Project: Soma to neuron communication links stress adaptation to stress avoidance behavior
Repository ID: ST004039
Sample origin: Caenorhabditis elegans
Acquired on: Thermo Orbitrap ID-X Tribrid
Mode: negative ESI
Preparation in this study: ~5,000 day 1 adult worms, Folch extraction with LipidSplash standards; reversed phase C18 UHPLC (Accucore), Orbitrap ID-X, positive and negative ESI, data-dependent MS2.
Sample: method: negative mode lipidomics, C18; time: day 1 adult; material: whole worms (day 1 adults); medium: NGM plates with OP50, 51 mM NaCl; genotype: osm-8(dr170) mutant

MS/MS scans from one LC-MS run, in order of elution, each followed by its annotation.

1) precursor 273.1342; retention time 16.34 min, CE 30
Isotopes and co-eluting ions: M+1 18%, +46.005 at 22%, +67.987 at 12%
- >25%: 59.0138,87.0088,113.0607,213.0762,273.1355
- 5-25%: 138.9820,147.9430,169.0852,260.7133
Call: Composition C13H21O6-; not identified further. (p = 1.00)

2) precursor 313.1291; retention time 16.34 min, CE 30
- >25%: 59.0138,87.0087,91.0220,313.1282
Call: Composition C15H21O7-; not identified further. This ion alone may not settle the call. (p = 0.91)

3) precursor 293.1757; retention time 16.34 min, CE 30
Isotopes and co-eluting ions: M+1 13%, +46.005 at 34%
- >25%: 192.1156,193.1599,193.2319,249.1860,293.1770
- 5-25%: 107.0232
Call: Composition C17H25O4-; not identified further. (p = 0.94)

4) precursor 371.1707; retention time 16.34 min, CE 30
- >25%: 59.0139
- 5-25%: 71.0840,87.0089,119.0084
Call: Composition C18H27O8-; not identified further. (p = 0.90)

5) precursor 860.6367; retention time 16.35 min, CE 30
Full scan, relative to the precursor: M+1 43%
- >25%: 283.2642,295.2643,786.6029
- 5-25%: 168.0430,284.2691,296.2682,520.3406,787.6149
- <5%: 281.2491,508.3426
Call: Lipid: PC 18:0_19:1 (C45H88NO8P, [M+CH3COO]-).

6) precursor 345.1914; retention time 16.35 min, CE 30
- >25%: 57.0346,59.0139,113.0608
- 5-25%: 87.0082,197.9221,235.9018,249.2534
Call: Composition C17H29O7-; not identified further. (p = 0.98)

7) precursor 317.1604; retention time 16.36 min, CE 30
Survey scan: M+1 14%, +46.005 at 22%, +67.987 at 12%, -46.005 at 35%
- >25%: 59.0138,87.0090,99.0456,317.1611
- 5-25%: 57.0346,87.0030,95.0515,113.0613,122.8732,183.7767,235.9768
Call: Composition C15H25O7-; not identified further. (p = 0.92)

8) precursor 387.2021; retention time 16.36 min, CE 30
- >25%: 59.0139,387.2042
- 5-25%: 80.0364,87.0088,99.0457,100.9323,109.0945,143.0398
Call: Composition C19H31O8-; not identified further. (p = 0.99)

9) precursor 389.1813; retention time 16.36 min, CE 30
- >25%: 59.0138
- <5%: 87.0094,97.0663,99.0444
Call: Composition C18H29O9-; not identified further. (p = 0.98)

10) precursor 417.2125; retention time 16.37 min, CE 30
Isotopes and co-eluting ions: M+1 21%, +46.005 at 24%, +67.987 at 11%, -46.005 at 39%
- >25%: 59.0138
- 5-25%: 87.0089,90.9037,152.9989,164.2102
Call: Composition C20H33O9-; not identified further. (p = 0.90)

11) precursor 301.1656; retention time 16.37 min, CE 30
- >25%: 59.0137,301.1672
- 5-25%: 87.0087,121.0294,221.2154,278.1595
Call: Composition C15H25O6-; not identified further. (p = 0.96)

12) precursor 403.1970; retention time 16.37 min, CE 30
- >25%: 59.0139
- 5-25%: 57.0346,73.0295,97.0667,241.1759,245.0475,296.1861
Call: Composition C19H31O9-; not identified further. (p = 1.00)

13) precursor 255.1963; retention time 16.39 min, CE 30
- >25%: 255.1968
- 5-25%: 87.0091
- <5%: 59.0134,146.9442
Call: Composition C15H27O3-; not identified further. (p = 0.98)

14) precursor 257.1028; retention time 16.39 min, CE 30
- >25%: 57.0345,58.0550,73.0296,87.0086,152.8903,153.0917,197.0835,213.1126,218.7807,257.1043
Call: Composition C12H17O6-; not identified further. (p = 0.91)

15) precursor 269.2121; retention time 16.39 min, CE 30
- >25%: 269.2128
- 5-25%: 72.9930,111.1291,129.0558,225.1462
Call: Composition C16H29O3-; not identified further. (p = 0.90)

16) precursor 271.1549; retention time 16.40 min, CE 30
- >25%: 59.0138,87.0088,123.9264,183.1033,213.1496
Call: Composition C14H23O5-; not identified further. (p = 0.90)

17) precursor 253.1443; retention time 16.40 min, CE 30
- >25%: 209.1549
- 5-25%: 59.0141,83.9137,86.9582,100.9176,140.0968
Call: Ion C14H21O4-, likely [M-H]- of C14H22O4; structure open. (p = 0.97).
Chance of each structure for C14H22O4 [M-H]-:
29% C=C1C(=O)OC(CCCCCCCC)C1C(=O)O
5% 4-methyl-2-octyl-5-oxo-2H-furan-3-carboxylic acid, CCCCCCCCC1OC(=O)C(C)=C1C(=O)O
66% not listed

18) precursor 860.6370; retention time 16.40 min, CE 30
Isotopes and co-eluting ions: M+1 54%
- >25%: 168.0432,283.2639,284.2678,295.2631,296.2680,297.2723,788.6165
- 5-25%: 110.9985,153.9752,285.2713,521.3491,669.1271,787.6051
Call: Ion C47H91NO10P-, likely [M+HCOO]- of C46H90NO8P; structure open. Class: Glycerophospholipids. (p = 0.95)

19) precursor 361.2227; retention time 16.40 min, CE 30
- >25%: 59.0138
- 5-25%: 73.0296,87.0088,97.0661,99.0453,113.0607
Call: Composition C18H33O7-; not identified further. (p = 0.99)

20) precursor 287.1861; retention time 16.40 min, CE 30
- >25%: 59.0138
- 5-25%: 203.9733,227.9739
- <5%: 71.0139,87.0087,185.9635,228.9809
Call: Composition C15H27O5-; not identified further. This ion alone may not settle the call. (p = 0.90)

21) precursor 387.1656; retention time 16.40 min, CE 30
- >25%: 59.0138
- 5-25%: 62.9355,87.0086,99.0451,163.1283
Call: Composition C18H27O9-; not identified further. (p = 0.94)

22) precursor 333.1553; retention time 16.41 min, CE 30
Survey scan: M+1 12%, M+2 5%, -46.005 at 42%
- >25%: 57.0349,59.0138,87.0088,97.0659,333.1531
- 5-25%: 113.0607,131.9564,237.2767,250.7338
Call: Composition C15H25O8-; not identified further. (p = 0.98)

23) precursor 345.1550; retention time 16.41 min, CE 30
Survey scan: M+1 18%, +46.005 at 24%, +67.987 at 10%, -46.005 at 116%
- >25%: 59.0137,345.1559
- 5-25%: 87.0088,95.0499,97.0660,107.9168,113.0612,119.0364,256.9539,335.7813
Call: Best ion formula, uncertain: C16H25O8-. (p = 0.81)

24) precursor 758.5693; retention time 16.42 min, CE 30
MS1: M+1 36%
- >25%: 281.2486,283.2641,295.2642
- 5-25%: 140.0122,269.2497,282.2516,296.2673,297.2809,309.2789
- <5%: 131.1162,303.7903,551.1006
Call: phosphatidylethanolamine; PE 37:1; C42H82NO8P; [M-H]-.

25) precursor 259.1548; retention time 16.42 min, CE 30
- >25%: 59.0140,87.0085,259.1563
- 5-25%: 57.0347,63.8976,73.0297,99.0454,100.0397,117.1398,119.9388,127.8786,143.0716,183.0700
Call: Composition C13H23O5-; not identified further. (p = 1.00)
